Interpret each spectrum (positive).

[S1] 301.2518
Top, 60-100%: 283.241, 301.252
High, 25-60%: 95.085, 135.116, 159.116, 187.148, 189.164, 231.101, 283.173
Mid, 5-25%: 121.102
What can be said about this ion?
The ion is C21H33O+. Likely class: Steroids and steroid derivatives. Eluted at 13.7 min.
Peak assignments: 95.085: C7H11+; 121.102: C9H13+; 135.116: C10H15+; 159.116: C12H15+; 187.148: C14H19+; 189.164: C14H21+; 283.241: C21H31+ (H2O lost); 301.252: precursor

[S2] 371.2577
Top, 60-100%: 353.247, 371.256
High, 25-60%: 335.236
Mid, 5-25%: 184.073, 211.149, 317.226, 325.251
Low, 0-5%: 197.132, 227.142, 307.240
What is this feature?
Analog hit: 12-Ketolithocholic acid | CC(CCC(=O)O)C1CCC2C3CCC4CC(O)CCC4(C)C3CC(=O)C12C | [M+H-H2O]+ | delta -2.0157 | -H2. Ion formula C24H35O3+. The formula is firmer than the structure. Eluted at 13.5 min.
Peak assignments: 197.132: C15H17+; 211.149: C16H19+; 227.142: C16H19O+; 317.226: C24H29+ (3 H2O lost); 325.251: C23H33O+ (CH2O2 lost); 335.236: C24H31O+ (2 H2O lost); 353.247: C24H33O2+ (H2O lost); 371.256: precursor

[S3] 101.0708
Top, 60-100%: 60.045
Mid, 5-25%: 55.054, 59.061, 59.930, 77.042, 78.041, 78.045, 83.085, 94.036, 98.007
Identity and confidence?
The ion is C4H9N2O+. Eluted at 14.0 min.
Peak assignments: 59.061: C2H7N2+ (C2H2O lost); 60.045: C2H6NO+ (C2H3N lost)

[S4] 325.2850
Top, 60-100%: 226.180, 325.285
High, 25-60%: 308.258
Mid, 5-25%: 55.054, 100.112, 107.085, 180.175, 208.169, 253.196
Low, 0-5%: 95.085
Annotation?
The ion is C19H37N2O2+. Eluted at 13.8 min.
Peak assignments: 55.054: C4H7+; 95.085: C7H11+; 100.112: C6H14N+; 107.085: C8H11+; 180.175: C12H22N+; 208.169: C13H22NO+; 226.180: C13H24NO2+ (C6H13N lost); 308.258: C19H34NO2+ (NH3 lost); 325.285: precursor

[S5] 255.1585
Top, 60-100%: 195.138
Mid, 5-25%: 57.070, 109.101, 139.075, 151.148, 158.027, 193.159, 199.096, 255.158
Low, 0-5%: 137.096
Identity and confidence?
The ion is C14H23O4+. Eluted at 13.7 min.
Peak assignments: 57.070: C4H9+; 109.101: C8H13+; 137.096: C9H13O+; 139.075: C8H11O2+; 151.148: C11H19+; 193.159: C13H21O+ (CH2O3 lost); 195.138: C12H19O2+ (C2H4O2 lost); 199.096: C10H15O4+ (C4H8 lost); 255.158: precursor

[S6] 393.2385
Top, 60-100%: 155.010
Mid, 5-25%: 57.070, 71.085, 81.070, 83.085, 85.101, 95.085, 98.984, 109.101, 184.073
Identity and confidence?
The ion is C19H38O6P+. Eluted at 13.8 min.
Peak assignments: 57.070: C4H9+; 71.085: C5H11+; 81.070: C6H9+; 83.085: C6H11+; 85.101: C6H13+; 95.085: C7H11+; 98.984: H4O4P+; 109.101: C8H13+; 155.010: C3H8O5P+
Structure candidates for C19H37O6P [M+H]+, most likely first: 0.30 CPA(16:0/0:0), CCCCCCCCCCCCCCCC(=O)OCC1COP(=O)(O)O1; 0.70 none of these

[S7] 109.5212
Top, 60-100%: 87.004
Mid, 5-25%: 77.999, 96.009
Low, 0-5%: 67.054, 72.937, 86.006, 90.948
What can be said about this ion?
No annotation. Eluted at 13.4 min.

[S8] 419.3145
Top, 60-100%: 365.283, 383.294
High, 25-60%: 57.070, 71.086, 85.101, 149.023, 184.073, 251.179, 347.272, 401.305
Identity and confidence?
Precursor ion composition C26H43O4+; no structure assigned. Eluted at 13.3 min.
Peak assignments: 57.070: C4H9+; 71.086: C5H11+; 85.101: C6H13+; 149.023: C8H5O3+; 184.073: C9H12O4+•; 347.272: C26H35+ (H8O4 lost); 365.283: C26H37O+ (3 H2O lost); 383.294: C26H39O2+ (2 H2O lost); 401.305: C26H41O3+ (H2O lost)

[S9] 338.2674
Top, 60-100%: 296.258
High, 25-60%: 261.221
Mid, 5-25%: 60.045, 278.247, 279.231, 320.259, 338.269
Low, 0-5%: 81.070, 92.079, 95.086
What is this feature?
The ion is C20H36NO3+. Eluted at 13.7 min.
Peak assignments: 60.045: C2H6NO+; 261.221: C18H29O+ (C2H7NO2 lost); 278.247: C18H32NO+ (C2H4O2 lost); 279.231: C18H31O2+ (C2H5NO lost); 296.258: C18H34NO2+ (C2H2O lost); 338.269: precursor
Structure candidates for C20H35NO3 [M+H]+, most likely first: 0.25 2-acetamidooctadeca-9,12-dienoic acid, CCCCCC=CCC=CCCCCCCC(NC(C)=O)C(=O)O; 0.12 [(2S,3R,11E)-2-acetamidohexadeca-11,15-dien-3-yl] acetate, C=CCCC=CCCCCCCCC(OC(C)=O)C(C)NC(C)=O; 0.03 CC(=O)NCCCCCC=CCC=CCCCCCCCC(=O)O (in silico); 0.60 none of these

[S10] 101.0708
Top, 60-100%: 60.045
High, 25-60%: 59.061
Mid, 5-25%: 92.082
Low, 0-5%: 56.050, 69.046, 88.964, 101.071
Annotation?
The ion is C4H9N2O+. Eluted at 14.5 min.
Peak assignments: 56.050: C3H6N+ (CH3NO lost); 59.061: C2H7N2+ (C2H2O lost); 60.045: C2H6NO+ (C2H3N lost); 101.071: precursor

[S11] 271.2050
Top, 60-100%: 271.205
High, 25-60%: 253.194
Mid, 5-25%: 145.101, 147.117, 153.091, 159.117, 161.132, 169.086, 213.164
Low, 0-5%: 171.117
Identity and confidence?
The ion is C19H27O+. Eluted at 13.6 min.
Peak assignments: 145.101: C11H13+; 147.117: C11H15+; 159.117: C12H15+; 161.132: C12H17+; 171.117: C13H15+; 213.164: C16H21+ (C3H6O lost); 253.194: C19H25+ (H2O lost); 271.205: precursor

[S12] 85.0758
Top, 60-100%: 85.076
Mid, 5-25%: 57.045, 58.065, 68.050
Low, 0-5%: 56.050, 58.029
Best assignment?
The ion is C4H9N2+. Eluted at 14.1 min.
Peak assignments: 56.050: C3H6N+ (CH3N lost); 57.045: C2H5N2+ (C2H4 lost); 58.065: C3H8N+ (HCN lost); 68.050: C4H6N+ (NH3 lost); 85.076: precursor
Structure candidates for C4H8N2 [M+H]+, most likely first: 0.11 4-aminobutanenitrile, N#CCCCN; 0.04 2-methylpropane-1,3-diimine, CC(C=N)C=N; 0.85 none of these

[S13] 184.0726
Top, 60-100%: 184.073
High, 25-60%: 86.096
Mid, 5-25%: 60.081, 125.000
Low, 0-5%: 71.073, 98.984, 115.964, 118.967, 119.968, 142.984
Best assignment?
The ion is C5H15NO4P+. Eluted at 14.0 min.
Peak assignments: 60.081: C3H10N+; 86.096: C5H12N+ (H3PO4 lost); 125.000: C2H6O4P+ (C3H9N lost); 184.073: precursor

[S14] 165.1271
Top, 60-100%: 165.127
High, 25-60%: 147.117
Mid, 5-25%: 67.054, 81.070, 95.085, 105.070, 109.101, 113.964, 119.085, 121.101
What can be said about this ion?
The ion is C11H17O+. Likely class: Organooxygen compounds. Eluted at 13.6 min.
Peak assignments: 67.054: C5H7+ (C6H10O lost); 81.070: C6H9+ (C5H8O lost); 95.085: C7H11+ (C4H6O lost); 105.070: C8H9+ (C3H8O lost); 109.101: C8H13+ (C3H4O lost); 119.085: C9H11+ (C2H6O lost); 121.101: C9H13+ (C2H4O lost); 147.117: C11H15+ (H2O lost); 165.127: precursor

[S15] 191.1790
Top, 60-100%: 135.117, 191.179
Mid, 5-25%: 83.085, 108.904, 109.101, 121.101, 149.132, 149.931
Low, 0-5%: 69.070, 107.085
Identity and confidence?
The ion is C14H23+. Eluted at 14.2 min.
Peak assignments: 69.070: C5H9+; 83.085: C6H11+; 107.085: C8H11+ (C6H12 lost); 109.101: C8H13+ (C6H10 lost); 121.101: C9H13+ (C5H10 lost); 135.117: C10H15+ (C4H8 lost); 149.132: C11H17+ (C3H6 lost); 191.179: precursor

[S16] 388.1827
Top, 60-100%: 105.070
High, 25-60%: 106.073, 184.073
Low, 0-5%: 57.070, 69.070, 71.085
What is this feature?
No confident match or formula. Eluted at 13.8 min.

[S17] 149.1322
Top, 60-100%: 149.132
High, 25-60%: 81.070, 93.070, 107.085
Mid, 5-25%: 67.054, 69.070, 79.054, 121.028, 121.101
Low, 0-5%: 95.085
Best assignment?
The ion is C11H17+. Eluted at 14.1 min.
Peak assignments: 67.054: C5H7+ (C6H10 lost); 69.070: C5H9+ (C6H8 lost); 79.054: C6H7+ (C5H10 lost); 81.070: C6H9+ (C5H8 lost); 93.070: C7H9+ (C4H8 lost); 95.085: C7H11+ (C4H6 lost); 107.085: C8H11+ (C3H6 lost); 121.101: C9H13+ (C2H4 lost); 149.132: precursor

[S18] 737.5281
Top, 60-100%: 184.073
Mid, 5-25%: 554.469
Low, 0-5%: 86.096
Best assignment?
No confident match or formula. Eluted at 15.7 min.

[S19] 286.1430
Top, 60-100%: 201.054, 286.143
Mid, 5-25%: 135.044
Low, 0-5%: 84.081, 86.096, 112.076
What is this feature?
C17H19NO3, seen as [M+H]+. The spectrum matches Piperine, O=C(C=CC=Cc1ccc2c(c1)OCO2)N1CCCCC1 (MSI level 2). Eluted at 14.0 min.
Peak assignments: 84.081: C5H10N+ tetrahydropyridinium (piperidine type); 86.096: C5H12N+; 112.076: C6H10NO+; 135.044: C8H7O2+; 201.054: C12H9O3+ (C5H11N lost); 286.143: precursor

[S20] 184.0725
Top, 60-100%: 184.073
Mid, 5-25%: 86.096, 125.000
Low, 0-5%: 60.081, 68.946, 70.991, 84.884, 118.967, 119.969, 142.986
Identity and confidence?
C5H15NO4P, seen as [M]+; assigned to Phosphocholine, C[N+](C)(C)CCOP(=O)([O-])O. Eluted at 14.7 min.
Peak assignments: 60.081: C3H10N+ protonated trimethylamine; 86.096: C5H12N+ (H3PO4 lost); 125.000: C2H6O4P+ (C3H9N lost); 184.073: precursor
Structure candidates for C5H14NO4P [M]+, most likely first: 0.93 Phosphocholine, C[N+](C)(C)CCOP(=O)([O-])O; 0.07 none of these

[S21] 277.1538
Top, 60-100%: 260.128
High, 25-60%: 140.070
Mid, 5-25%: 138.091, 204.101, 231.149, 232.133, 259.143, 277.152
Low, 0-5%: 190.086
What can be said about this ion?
The ion is C15H21N2O3+. Eluted at 13.4 min.
Peak assignments: 138.091: C8H12NO+; 140.070: C7H10NO2+; 204.101: C12H14NO2+ (C3H7NO lost); 231.149: C14H19N2O+ (CH2O2 lost); 232.133: C14H18NO2+ (CH3NO lost); 259.143: C15H19N2O2+ (H2O lost); 260.128: C15H18NO3+ (NH3 lost); 277.152: precursor

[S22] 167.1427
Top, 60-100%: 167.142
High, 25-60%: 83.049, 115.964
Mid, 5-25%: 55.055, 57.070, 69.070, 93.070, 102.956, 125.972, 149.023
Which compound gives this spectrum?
The ion is C11H19O+. Eluted at 14.0 min.
Peak assignments: 55.055: C4H7+; 57.070: C4H9+; 69.070: C5H9+ (C6H10O lost); 83.049: C5H7O+ (C6H12 lost); 93.070: C7H9+ (C4H10O lost); 167.142: precursor
Structure candidates for C11H18O [M+H]+, most likely first: 0.10 6-methyl-2-methylidene-3-propan-2-ylcyclohexan-1-one, C=C1C(=O)C(C)CCC1C(C)C; 0.04 2-ethenyl-3,3-diethyl-2-methylcyclobutan-1-one, C=CC1(C)C(=O)CC1(CC)CC; 0.04 5-(4-methylpent-3-enyl)-3,6-dihydro-2H-pyran, CC(C)=CCCC1=CCCOC1; 0.82 none of these

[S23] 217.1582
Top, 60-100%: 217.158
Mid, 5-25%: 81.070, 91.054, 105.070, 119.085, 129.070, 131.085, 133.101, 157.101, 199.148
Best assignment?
The ion is C15H21O+. Eluted at 13.8 min.
Peak assignments: 81.070: C6H9+; 91.054: C7H7+; 105.070: C8H9+; 119.085: C9H11+ (C6H10O lost); 129.070: C10H9+ (C5H12O lost); 131.085: C10H11+ (C5H10O lost); 133.101: C10H13+ (C5H8O lost); 157.101: C12H13+ (C3H8O lost); 199.148: C15H19+ (H2O lost); 217.158: precursor

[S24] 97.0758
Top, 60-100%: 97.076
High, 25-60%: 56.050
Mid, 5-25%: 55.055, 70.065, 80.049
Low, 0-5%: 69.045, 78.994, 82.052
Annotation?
The ion is C5H9N2+. Eluted at 14.6 min.
Peak assignments: 55.055: C4H7+ (CH2N2 lost); 56.050: C3H6N+ (C2H3N lost); 69.045: C3H5N2+ (C2H4 lost); 70.065: C4H8N+ (HCN lost); 80.049: C5H6N+ (NH3 lost); 97.076: precursor

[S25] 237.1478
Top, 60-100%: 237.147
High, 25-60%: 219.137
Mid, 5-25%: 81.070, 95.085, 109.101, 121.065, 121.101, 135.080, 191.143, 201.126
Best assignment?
The ion is C14H21O3+. Eluted at 13.5 min.
Peak assignments: 81.070: C6H9+; 95.085: C7H11+; 109.101: C8H13+; 121.065: C8H9O+; 121.101: C9H13+; 135.080: C9H11O+; 191.143: C13H19O+ (CH2O2 lost); 219.137: C14H19O2+ (H2O lost); 237.147: precursor

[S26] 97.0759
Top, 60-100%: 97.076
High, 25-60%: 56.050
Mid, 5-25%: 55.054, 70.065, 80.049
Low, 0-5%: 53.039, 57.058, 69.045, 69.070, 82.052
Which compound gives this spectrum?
The ion is C5H9N2+. Eluted at 14.0 min.
Peak assignments: 53.039: C4H5+ (CH4N2 lost); 55.054: C4H7+ (CH2N2 lost); 56.050: C3H6N+ (C2H3N lost); 69.045: C3H5N2+ (C2H4 lost); 70.065: C4H8N+ (HCN lost); 80.049: C5H6N+ (NH3 lost); 97.076: precursor

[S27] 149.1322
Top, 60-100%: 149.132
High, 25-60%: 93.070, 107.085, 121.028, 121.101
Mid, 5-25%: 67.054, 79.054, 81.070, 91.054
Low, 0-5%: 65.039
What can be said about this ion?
The ion is C11H17+. Eluted at 13.7 min.
Peak assignments: 65.039: C5H5+ (C6H12 lost); 67.054: C5H7+ (C6H10 lost); 79.054: C6H7+ (C5H10 lost); 81.070: C6H9+ (C5H8 lost); 91.054: C7H7+ (C4H10 lost); 93.070: C7H9+ (C4H8 lost); 107.085: C8H11+ (C3H6 lost); 121.101: C9H13+ (C2H4 lost); 149.132: precursor

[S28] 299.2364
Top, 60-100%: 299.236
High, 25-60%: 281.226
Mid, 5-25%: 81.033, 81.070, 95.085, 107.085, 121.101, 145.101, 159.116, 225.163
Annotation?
The ion is C21H31O+. Eluted at 13.9 min.
Peak assignments: 81.033: C5H5O+; 81.070: C6H9+; 95.085: C7H11+; 107.085: C8H11+; 121.101: C9H13+; 145.101: C11H13+; 159.116: C12H15+; 225.163: C17H21+ (C4H10O lost); 281.226: C21H29+ (H2O lost); 299.236: precursor

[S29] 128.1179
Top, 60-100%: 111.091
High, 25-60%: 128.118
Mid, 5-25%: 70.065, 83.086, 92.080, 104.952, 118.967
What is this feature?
The ion is C6H14N3+. Eluted at 15.7 min.
Peak assignments: 70.065: C4H8N+ (C2H6N2 lost); 111.091: C6H11N2+ (NH3 lost); 128.118: precursor

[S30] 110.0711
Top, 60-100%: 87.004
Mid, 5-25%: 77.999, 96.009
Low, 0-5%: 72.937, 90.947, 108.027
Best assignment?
Unassigned. Eluted at 14.0 min.

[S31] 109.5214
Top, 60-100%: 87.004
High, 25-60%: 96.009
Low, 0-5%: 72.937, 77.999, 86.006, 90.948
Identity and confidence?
Unassigned. Eluted at 14.0 min.

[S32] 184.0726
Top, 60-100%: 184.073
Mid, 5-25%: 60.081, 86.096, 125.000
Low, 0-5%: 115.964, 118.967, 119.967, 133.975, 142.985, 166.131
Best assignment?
The ion is C5H15NO4P+. Eluted at 13.6 min.
Peak assignments: 60.081: C3H10N+; 86.096: C5H12N+ (H3PO4 lost); 125.000: C2H6O4P+ (C3H9N lost); 184.073: precursor

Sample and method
Source: Homo sapiens
Extract: lyophilized
Method: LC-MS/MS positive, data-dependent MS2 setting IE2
Treatment: omnivore diet
Material: stool
Data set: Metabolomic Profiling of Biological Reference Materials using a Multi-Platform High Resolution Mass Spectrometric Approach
